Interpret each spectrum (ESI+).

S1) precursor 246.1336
137.0597; 100 (C8H9O2+)
151.0754; 9 (C9H11O2+)
179.0703; 89 (C10H11O3+)
197.0808; 6 (C10H13O4+)
211.0966; 31 (C11H15O4+)
-> Ion C11H20NO5+, likely [M+NH4]+ of C11H16O5; structure open. Estimated probability 0.99. RT = 5.1 min

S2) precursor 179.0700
79.0545; 3
81.0701; 13 (C6H9+)
91.0543; 5 (C7H7+)
93.0700; 2
95.0854; 4 (C7H11+)
105.0700; 7 (C8H9+)
107.0855; 3
109.0649; 12 (C7H9O+)
119.0490; 3
119.0856; 15
123.0806; 4 (C8H11O+)
133.0650; 4 (C9H9O+)
133.1012; 5
137.0599; 100 (C8H9O2+)
137.0955; 3
147.0443; 2
151.0755; 16 (C9H11O2+)
161.0597; 3
161.0962; 5
179.0660; 9
-> Composition C10H11O3+; not identified further. Estimated probability 1.00. May be an in-source fragment of S1. RT = 5.1 min

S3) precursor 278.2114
93.0700; 1
98.0966; 3 (C6H12N+)
105.0699; 1
107.0856; 11 (C8H11+)
121.1013; 50 (C9H13+)
124.1122; 14 (C8H14N+)
149.0962; 16 (C10H13O+)
181.1224; 9 (C11H17O2+)
204.1751; 1
211.0968; 2
231.9823; 2
246.1107; 2
246.1853; 1
278.2114; 100 (C17H28NO2+ precursor)
-> Composition C17H28NO2+; not identified further. Estimated probability 0.99. RT = 5.2 min

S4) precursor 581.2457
84.0445; 2
86.0966; 5 (C5H12N+)
120.0445; 100 (C7H6NO+)
120.0805; 2
144.0654; 3
176.0918; 4
182.0812; 5 (C9H12NO3+)
209.0923; 5 (C10H13N2O3+)
210.0760; 3
227.1035; 2
242.1028; 4
269.1131; 29 (C12H17N2O5+)
287.1236; 2
385.1609; 3
444.1978; 11 (C19H30N3O9+)
-> Ion C23H38FN4O12+; neutral C23H37FN4O12, RDBE 7; structure open. RT = 5.2 min

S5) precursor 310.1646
89.0598; 6 (C4H9O2+)
115.0752; 3
117.0546; 4
133.0862; 3
152.0703; 2
176.0699; 2
190.1226; 25 (C12H16NO+)
218.1176; 47 (C13H16NO2+)
229.1217; 2
232.0963; 4
236.1280; 3
246.1124; 100 (C14H16NO3+)
250.1072; 3
250.1434; 3
251.0461; 4
260.1296; 2
264.1246; 4
275.1279; 4
278.1042; 5
278.1385; 73 (C15H20NO4+)
278.1730; 3
292.1191; 4
292.1552; 4
293.1388; 5 (C16H21O5+)
310.1649; 58 (C16H24NO5+ precursor)
-> Composition C16H24NO5+; not identified further. Estimated probability 1.00. RT = 5.2 min

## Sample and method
Source given for the study: environmental samples
Mass spectrometer: Q Exactive
Study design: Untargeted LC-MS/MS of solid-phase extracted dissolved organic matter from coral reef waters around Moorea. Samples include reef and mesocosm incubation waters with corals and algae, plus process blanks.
Setting: coral reef, Moorea
Material: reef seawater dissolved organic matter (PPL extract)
Extract: solid-phase extraction (PPL)
Data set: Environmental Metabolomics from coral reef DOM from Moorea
